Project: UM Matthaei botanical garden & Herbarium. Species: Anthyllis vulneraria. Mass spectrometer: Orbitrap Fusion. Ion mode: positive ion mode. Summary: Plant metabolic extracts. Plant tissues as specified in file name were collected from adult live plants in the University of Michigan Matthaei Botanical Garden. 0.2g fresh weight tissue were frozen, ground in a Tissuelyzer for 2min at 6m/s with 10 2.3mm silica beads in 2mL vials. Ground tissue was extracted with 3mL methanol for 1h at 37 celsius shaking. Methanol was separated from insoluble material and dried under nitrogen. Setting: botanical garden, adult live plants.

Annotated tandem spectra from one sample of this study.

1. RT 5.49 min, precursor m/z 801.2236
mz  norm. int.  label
175.0390  8  C10H7O3+
177.0546  28  C10H9O3+
207.0652  99  C11H11O4+
301.0706  100  C16H13O6+
303.0869  3
321.0955  2
351.1085  4  C17H19O8+
369.1174  4
ID: Composition C38H41O19+; not identified further. Likely class: Flavonoids.

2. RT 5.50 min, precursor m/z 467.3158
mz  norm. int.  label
81.0704  10  C6H9+
95.0860  14  C7H11+
109.1014  13  C8H13+
111.0808  12  C7H11O+
217.1225  35  C14H17O2+
243.1379  12  C16H19O2+
271.1693  13  C18H23O2+ (C12H20O2 lost)
297.1855  18  C20H25O2+ (C10H18O2 lost)
419.2938  17  C29H39O2+ (CH4O2 lost)
426.2097  14
431.2942  33  C30H39O2+ (2 H2O lost)
437.3050  100  C29H41O3+ (CH2O lost)
449.3064  29  C30H41O3+ (H2O lost)
467.3199  43  C30H43O4+ (precursor)
ID: Composition C30H43O4+; not identified further.

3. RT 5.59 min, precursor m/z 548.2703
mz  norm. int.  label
81.0704  4
85.0290  9  C4H5O2+
95.0860  8  C7H11+
105.0702  14  C8H9+
107.0858  20  C8H11+
119.0857  100  C9H11+
127.0390  5  C6H7O3+
133.1012  8  C10H13+
141.0183  8  C6H5O4+
145.0496  16
159.0287  4  C6H7O5+
163.0602  8  C6H11O5+
175.1482  75  C13H19+
236.1486  4
ID: Ion C25H42NO12+, likely [M+NH4]+ of C25H38O12; structure open.

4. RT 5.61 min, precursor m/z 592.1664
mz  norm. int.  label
85.0289  12  C4H5O2+
97.0287  3
127.0393  5  C6H7O3+
141.0183  17  C6H5O4+
145.0497  5
159.0286  5  C6H7O5+
254.0810  83  C15H12NO3+
416.1338  100  C21H22NO8+ (C6H8O6 lost)
592.1660  11  C27H30NO14+ (precursor)
ID: Best ion formula, uncertain: C27H30NO14+.

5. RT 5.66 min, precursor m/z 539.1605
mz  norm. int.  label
85.0289  61  C4H5O2+
97.0289  21  C5H5O2+
103.0393  100  C4H7O3+
109.0287  35  C6H5O2+
117.0549  94  C5H9O3+
127.0391  87  C6H7O3+
145.0496  38
157.0496  19  C7H9O4+
159.0652  17  C7H11O4+
183.0654  12  C9H11O4+
187.0600  15  C8H11O5+
201.0755  15  C9H13O5+
229.0706  31  C10H13O6+
247.0810  14  C10H15O7+
ID: Composition C21H31O16+; not identified further.

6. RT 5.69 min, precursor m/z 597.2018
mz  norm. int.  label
85.0289  44  C4H5O2+
103.0393  20  C4H7O3+
109.0286  23  C6H5O2+
127.0390  100  C6H7O3+
145.0495  37
187.0600  21  C8H11O5+
205.0706  35  C8H13O6+
229.0706  14  C10H13O6+
237.0754  13  C12H13O5+
255.0859  12  C12H15O6+
271.0809  28  C12H15O7+
289.0918  19  C12H17O8+
415.1234  13  C18H23O11+ (C6H14O6 lost)
433.1339  13  C18H25O12+ (C6H12O5 lost)
ID: Composition C24H37O17+; not identified further.

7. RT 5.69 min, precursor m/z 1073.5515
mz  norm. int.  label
85.0289  29  C4H5O2+
103.0393  33  C4H7O3+
127.0391  64  C6H7O3+
145.0496  74
163.0601  70  C6H11O5+
307.1026  39  C12H19O9+
407.3300  43  C29H43O+
419.3307  35  C30H43O+
425.3410  37  C29H45O2+
437.3405  40  C30H45O2+
713.4256  100  C41H61O10+
725.4235  26
731.4386  26  C41H63O11+
743.4427  24  C35H67O16+
ID: Composition C53H85O22+; not identified further.

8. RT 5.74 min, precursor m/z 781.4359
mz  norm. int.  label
85.0289  9  C4H5O2+
97.0287  9  C5H5O2+
109.1015  9  C8H13+
127.0392  6  C6H7O3+
145.0496  6
149.1323  6  C11H17+
237.1637  7  C18H21+
411.2886  7  C27H39O3+
421.3088  12
433.3109  21  C30H41O2+
439.3216  22  C29H43O3+
451.3207  46  C30H43O3+
469.3316  100  C30H45O4+
487.3423  10  C30H47O5+
ID: Composition C41H65O14+; not identified further.

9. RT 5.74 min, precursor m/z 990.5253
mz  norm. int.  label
71.0498  22  C4H7O+
83.0497  61  C5H7O+
85.0289  100  C4H5O2+
111.0443  93  C6H7O2+
127.0392  31  C6H7O3+
129.0547  87  C6H9O3+
145.0495  30
147.0651  36  C6H11O4+
237.0759  18  C12H13O5+
255.0857  25  C12H15O6+
273.0966  30  C12H17O7+
411.3247  20  C28H43O2+
439.3206  34  C29H43O3+
457.3307  92  C29H45O4+
ID: Ion C48H80NO20+, likely [M+NH4]+ of C48H76O20; structure open.

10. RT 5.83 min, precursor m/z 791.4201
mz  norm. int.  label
85.0289  19  C4H5O2+
103.0393  21  C4H7O3+
109.0287  12  C6H5O2+
127.0391  100  C6H7O3+
145.0495  21
187.0602  18  C8H11O5+
187.1477  12  C14H19+
203.1794  28  C15H23+
271.0809  12  C12H15O7+
393.3151  18  C28H41O+
411.3261  10  C28H43O2+
421.3093  12  C29H41O2+
439.3208  24  C29H43O3+
457.3305  14  C29H45O4+
ID: Composition C42H63O14+; not identified further.

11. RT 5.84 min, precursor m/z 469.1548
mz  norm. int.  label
85.0289  52  C4H5O2+
97.0288  16  C5H5O2+
99.0444  7  C5H7O2+
103.0393  54  C4H7O3+
109.0286  10  C6H5O2+
127.0391  100  C6H7O3+
145.0495  84
163.0600  41  C6H11O5+
169.0495  4
187.0600  8  C8H11O5+
205.0704  4  C8H13O6+
271.0811  12  C12H15O7+ (C6H14O7 lost)
289.0914  6  C12H17O8+ (C6H12O6 lost)
307.1022  4
ID: Composition C18H29O14+; not identified further.

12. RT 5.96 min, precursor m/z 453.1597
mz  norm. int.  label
85.0289  100  C4H5O2+
103.0393  41  C4H7O3+
111.0443  22  C6H7O2+
127.0390  82  C6H7O3+
129.0547  59  C6H9O3+
145.0495  69
147.0651  38  C6H11O4+
163.0601  35  C6H11O5+
187.0599  16  C8H11O5+
237.0755  28  C12H13O5+
255.0862  22  C12H15O6+ (C6H14O7 lost)
315.1071  23  C14H19O8+ (C4H10O5 lost)
399.1284  18  C18H23O10+ (3 H2O lost)
417.1388  16  C18H25O11+ (2 H2O lost)
ID: Composition C18H29O13+; not identified further.

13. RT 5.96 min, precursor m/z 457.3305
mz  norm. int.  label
95.0859  14  C7H11+
149.1324  21  C11H17+
163.1480  26  C12H19+
175.1481  17  C13H19+
177.1637  18  C13H21+
187.1481  17  C14H19+
189.1275  13  C13H17O+
189.1636  33  C14H21+
191.1430  13  C13H19O+
203.1794  100  C15H23+
393.3148  19  C28H41O+ (CH2O2 + H2O lost)
411.3253  30  C28H43O2+ (CH2O2 lost)
439.3192  17
457.3305  58  C29H45O4+ (precursor)
ID: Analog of Maslinic acid (CC1(C)CCC2(C(=O)O)CCC3(C)C(=CCC4C5(C)CC(O)C(O)C(C)(C)C5CCC43C)C2C1); mass difference -16.0313, -CH4. That gives C29H44O4 ([M+H]+). The scaffold is a hypothesis.

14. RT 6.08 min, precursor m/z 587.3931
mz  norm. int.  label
73.0291  39  C3H5O2+
175.1482  23  C13H19+
179.1430  18  C12H19O+
187.1482  31  C14H19+
193.1587  41  C13H21O+
201.1637  20  C15H21+
213.1641  19  C16H21+
379.2993  49  C27H39O+
407.3304  24  C29H43O+ (C6H12O6 lost)
419.3308  64  C30H43O+ (C5H12O6 lost)
437.3414  100  C30H45O2+ (C5H10O5 lost)
455.3518  21  C30H47O3+ (C5H8O4 lost)
569.3842  22  C35H53O6+ (H2O lost)
587.3943  45  C35H55O7+ (precursor)
ID: Composition C35H55O7+; not identified further. Likely class: Prenol lipids.

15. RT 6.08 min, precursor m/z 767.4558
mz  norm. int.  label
85.0289  13  C4H5O2+
97.0289  14  C5H5O2+
133.0497  10  C5H9O4+
145.0494  9
149.1325  13  C11H17+
187.1482  12  C14H19+
241.1949  10  C18H25+
389.3195  11  C29H41+
397.3107  9  C27H41O2+
407.3307  33  C29H43O+
419.3305  44  C30H43O+
425.3398  14
437.3413  94  C30H45O2+
455.3519  100  C30H47O3+
ID: Composition C41H67O13+; not identified further. Likely class: Prenol lipids.
Candidates for C41H66O13 [M+H]+, with the chance of each: 0.10 CC1(C)CCC23COC4(C=CC5C6(C)CCC(OC7OCC(O)C(O)C7OC7OC(CO)C(O)C(O)C7O)C(C)(CO)C6CCC5(C)C4(C)CC2O)C3C1 (in silico); 0.90 something else

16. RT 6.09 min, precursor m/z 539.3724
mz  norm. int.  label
73.0290  54  C3H5O2+
85.0290  18  C4H5O2+
111.0807  23  C7H11O+
115.0392  15  C5H7O3+
177.1639  18  C13H21+
187.1482  62  C14H19+
201.1636  20  C15H21+
213.1638  17  C16H21+
237.1644  15  C18H21+
241.1948  25  C18H25+
253.1947  21  C19H25+
389.3198  67  C29H41+ (C5H10O5 lost)
407.3308  25  C29H43O+ (C5H8O4 lost)
539.3732  100  C34H51O5+ (precursor)
ID: Composition C34H51O5+; not identified further.

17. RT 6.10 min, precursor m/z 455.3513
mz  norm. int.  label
95.0860  13  C7H11+
109.1015  12  C8H13+
149.1325  18  C11H17+
175.1482  13  C13H19+
187.1481  19  C14H19+
189.1638  12  C14H21+
193.1586  12  C13H21O+
201.1638  13  C15H21+
213.1638  11  C16H21+
253.1951  13  C19H25+
407.3304  29  C29H43O+ (CH4O2 lost)
419.3307  32  C30H43O+ (2 H2O lost)
437.3412  49  C30H45O2+ (H2O lost)
455.3519  100  C30H47O3+ (precursor)
ID: Composition C30H47O3+; not identified further. Possibly formed in the source. Co-elutes with 14, which gives this ion as a fragment: possibly formed in the source.

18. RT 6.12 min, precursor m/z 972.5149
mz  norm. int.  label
85.0289  69  C4H5O2+
103.0393  45  C4H7O3+
109.0286  19  C6H5O2+
111.0443  36  C6H7O2+
127.0391  100  C6H7O3+
129.0547  32  C6H9O3+
145.0495  92
163.0601  70  C6H11O5+
237.0759  20  C12H13O5+
255.0857  21  C12H15O6+
271.0808  26  C12H15O7+
307.1027  31  C12H19O9+
439.3210  23  C29H43O3+
457.3317  24  C29H45O4+
ID: Ion C48H78NO19+, likely [M+NH4]+ of C48H74O19; structure open.

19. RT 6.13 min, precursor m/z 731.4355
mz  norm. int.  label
85.0289  46  C4H5O2+
97.0289  34  C5H5O2+
115.0392  31  C5H7O3+
127.0392  22  C6H7O3+
133.0497  32  C5H9O4+
145.0495  34
187.1480  52  C14H19+
201.1639  25  C15H21+
213.1637  28  C16H21+
227.1795  26  C17H23+
267.2111  27  C20H27+
361.2889  30  C27H37+
401.3204  24  C30H41+
419.3309  100  C30H43O+
ID: Composition C41H63O11+; not identified further.

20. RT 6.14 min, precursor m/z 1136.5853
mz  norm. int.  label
83.0497  13  C5H7O+
85.0289  100  C4H5O2+
111.0445  15  C6H7O2+
127.0391  22  C6H7O3+
129.0548  88  C6H9O3+
145.0495  35
147.0651  53  C6H11O4+
163.0600  13  C6H11O5+
255.0859  17  C12H15O6+
273.0953  19
309.1180  31  C12H21O9+
423.3268  17  C29H43O2+
441.3359  29  C29H45O3+
615.3900  14
ID: Ion C54H90NO24+, likely [M+NH4]+ of C54H86O24; structure open. Likely class: Prenol lipids.

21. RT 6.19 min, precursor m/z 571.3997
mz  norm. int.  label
73.0290  35  C3H5O2+
109.1016  16  C8H13+
149.1323  19  C11H17+
163.1479  16  C12H19+
175.1481  16  C13H19+
177.1635  17  C13H21+
201.1635  19  C15H21+
215.1791  20  C16H23+
391.3351  18  C29H43+ (C6H12O6 lost)
403.3354  17  C30H43+ (C5H12O6 lost)
409.3469  20  C29H45O+ (C6H10O5 lost)
421.3465  100  C30H45O+ (C5H10O5 lost)
439.3577  29  C30H47O2+ (C5H8O4 lost)
571.3981  26  C35H55O6+ (precursor)
ID: Composition C35H55O6+; not identified further.

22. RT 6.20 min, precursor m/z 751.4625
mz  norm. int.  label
85.0289  13  C4H5O2+
97.0289  12  C5H5O2+
133.0498  9  C5H9O4+
149.1324  11  C11H17+
163.1483  10  C12H19+
177.1639  13  C13H21+
201.1641  14  C15H21+
203.1800  19  C15H23+
215.1787  12
233.1903  10  C16H25O+
391.3346  13
409.3465  34  C29H45O+
421.3466  63  C30H45O+
439.3571  100  C30H47O2+
ID: Level 3: related to the [M+H]+ ion of Cauloside C, CC1(C)CCC2(C(=O)O)CCC3(C)C(=CCC4C5(C)CCC(OC6OCC(O)C(O)C6OC6OC(CO)C(O)C(O)C6O)C(C)(CO)C5CCC43C)C2C1, with -O (-15.9949 Da). Ion C41H67O12+, neutral C41H66O12. The scaffold is a hypothesis.

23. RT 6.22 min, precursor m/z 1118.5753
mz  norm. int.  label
83.0498  26  C5H7O+
85.0289  59  C4H5O2+
103.0394  43  C4H7O3+
111.0444  46  C6H7O2+
127.0391  100  C6H7O3+
129.0547  27  C6H9O3+
145.0495  96
163.0601  92  C6H11O5+
255.0864  22  C12H15O6+
271.0814  37  C12H15O7+
273.0970  18  C12H17O7+
289.0921  25  C12H17O8+
307.1024  44  C12H19O9+
417.1390  18  C18H25O11+
ID: Ion C54H88NO23+, likely [M+NH4]+ of C54H84O23; structure open.

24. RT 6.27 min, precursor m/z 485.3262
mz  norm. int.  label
107.0857  32  C8H11+
125.0962  27  C8H13O+
161.1328  26  C12H17+
175.1480  38  C13H19+
275.1642  37  C17H23O3+
301.1797  29  C19H25O3+ (C11H20O2 lost)
313.2740  40  C19H37O3+ (C11H8O2 lost)
391.2989  30  C28H39O+ (C2H6O4 lost)
403.3000  26  C29H39O+ (CH6O4 lost)
421.3091  28  C29H41O2+ (CH2O2 + H2O lost)
437.3048  99  C29H41O3+ (CH4O2 lost)
449.3051  82  C30H41O3+ (2 H2O lost)
467.3153  100  C30H43O4+ (H2O lost)
485.3276  98  C30H45O5+ (precursor)
ID: Composition C30H45O5+; not identified further.

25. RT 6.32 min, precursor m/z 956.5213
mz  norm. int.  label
85.0289  73  C4H5O2+
103.0394  50  C4H7O3+
109.0288  18  C6H5O2+
111.0443  33  C6H7O2+
127.0390  100  C6H7O3+
129.0547  36  C6H9O3+
145.0495  88
147.0649  22  C6H11O4+
163.0601  73  C6H11O5+
237.0764  20  C12H13O5+
255.0855  21
271.0816  31  C12H15O7+
289.0915  20  C12H17O8+
307.1024  26  C12H19O9+
ID: Ion C48H78NO18+, likely [M+NH4]+ of C48H74O18; structure open.

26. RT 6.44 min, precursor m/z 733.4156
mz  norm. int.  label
85.0288  2
203.1430  4  C14H19O+
217.1586  4
391.2985  2
403.3003  3
421.3097  34  C29H41O2+
439.3205  100  C29H43O3+
571.3625  32  C34H51O7+ (C6H10O5 lost)
ID: Composition C40H61O12+; not identified further.

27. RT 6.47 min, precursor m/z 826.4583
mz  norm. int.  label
85.0289  53  C4H5O2+
97.0288  16  C5H5O2+
103.0393  65  C4H7O3+
127.0391  97  C6H7O3+
145.0496  100
163.0601  92  C6H11O5+
187.0605  12  C8H11O5+
203.1797  25  C15H23+
271.0810  18  C12H15O7+
289.0915  12  C12H17O8+
307.1024  23  C12H19O9+
411.3253  17  C28H43O2+
439.3209  26  C29H43O3+
457.3313  37  C29H45O4+
ID: Ion C42H68NO15+, likely [M+NH4]+ of C42H64O15; structure open.

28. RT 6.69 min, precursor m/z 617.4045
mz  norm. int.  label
95.0859  49  C7H11+
109.1014  58  C8H13+
135.1167  34  C10H15+
149.1327  46  C11H17+
159.0289  39  C6H7O5+
175.1486  36  C13H19+
177.1640  44  C13H21+
189.1637  47  C14H21+
203.1793  97  C15H23+
215.1795  33  C16H23+
217.1947  69  C16H25+
229.1954  34  C17H25+
247.2052  37  C17H27O+
423.3620  100  C30H47O+ (C6H10O7 lost)
ID: Level 3: related to the [M+H]+ ion of a known compound, CC(=O)OCC1(C)C(OC(C)=O)CCC2(C)CC3CCC4C(=CC(=O)C5C(C)(C)C(OC(C)=O)CCC45C)CC3(C)CC21, with +H2O (+18.0106 Da). Ion formula C36H57O8+. The formula is firmer than the structure.

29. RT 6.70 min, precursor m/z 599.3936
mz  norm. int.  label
95.0859  63  C7H11+
109.1015  69  C8H13+
135.1168  64  C10H15+
175.1482  58  C13H19+
177.1638  53  C13H21+
189.1639  65  C14H21+
201.1637  47  C15H21+
203.1794  100  C15H23+
215.1795  53  C16H23+
217.1950  55  C16H25+
229.1949  61  C17H25+
405.3519  63  C30H45+ (C6H10O7 lost)
423.3620  72  C30H47O+ (C6H8O6 lost)
599.3945  64  C36H55O7+ (precursor)
ID: Composition C36H55O7+; not identified further.

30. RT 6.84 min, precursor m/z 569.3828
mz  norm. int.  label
73.0291  56  C3H5O2+
115.0392  21  C5H7O3+
133.0497  20  C5H9O4+
147.1169  24  C11H15+
149.1326  23  C11H17+
177.1639  19  C13H21+
187.1480  35  C14H19+
189.1638  23  C14H21+
201.1638  19  C15H21+
337.2006  23  C19H29O5+
419.3307  99  C30H43O+ (C5H10O5 lost)
437.3413  42  C30H45O2+ (C5H8O4 lost)
551.3740  20  C35H51O5+ (H2O lost)
569.3837  100  C35H53O6+ (precursor)
ID: Composition C35H53O6+; not identified further. Likely class: Prenol lipids.

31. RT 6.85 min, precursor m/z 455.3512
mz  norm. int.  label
95.0860  11  C7H11+
109.1014  12  C8H13+
149.1325  13  C11H17+
175.1482  9  C13H19+
187.1479  10  C14H19+
201.1637  7  C15H21+
253.1948  20  C19H25+
271.2055  8  C19H27O+ (C11H20O2 lost)
407.3306  15  C29H43O+ (CH4O2 lost)
411.3257  11  C28H43O2+ (C2H4O lost)
419.3304  18  C30H43O+ (2 H2O lost)
425.3413  10  C29H45O2+ (CH2O lost)
437.3413  31  C30H45O2+ (H2O lost)
455.3518  100  C30H47O3+ (precursor)
ID: Composition C30H47O3+; not identified further.

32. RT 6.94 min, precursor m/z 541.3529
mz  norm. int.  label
149.1328  14  C11H17+
161.1325  18  C12H17+
175.1478  13  C13H19+
179.1433  11  C12H19O+
187.1484  13  C14H19+
193.1589  27  C13H21O+
201.1639  11  C15H21+
213.1636  11  C16H21+
253.1949  12  C19H25+
285.2207  12  C20H29O+
401.3229  13  C30H41+ (C3H8O6 lost)
419.3303  21  C30H43O+ (C3H6O5 lost)
523.3407  31  C33H47O5+ (H2O lost)
541.3522  100  C33H49O6+ (precursor)
ID: Best ion formula, uncertain: C33H49O6+.

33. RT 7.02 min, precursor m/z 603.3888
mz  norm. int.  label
109.1016  14  C8H13+
111.0809  11  C7H11O+
121.1014  12  C9H13+
123.1170  12  C9H15+
239.1795  15  C18H23+
269.1895  29  C19H25O+
299.2003  15  C20H27O2+
411.3250  11  C28H43O2+ (C7H12O6 lost)
417.3159  12
423.3246  34  C29H43O2+ (C6H12O6 lost)
433.3091  9
435.3271  31  C30H43O2+ (C5H12O6 lost)
439.3560  13  C30H47O2+ (C5H8O6 lost)
453.3368  100  C30H45O3+ (C5H10O5 lost)
ID: Composition C35H55O8+; not identified further.
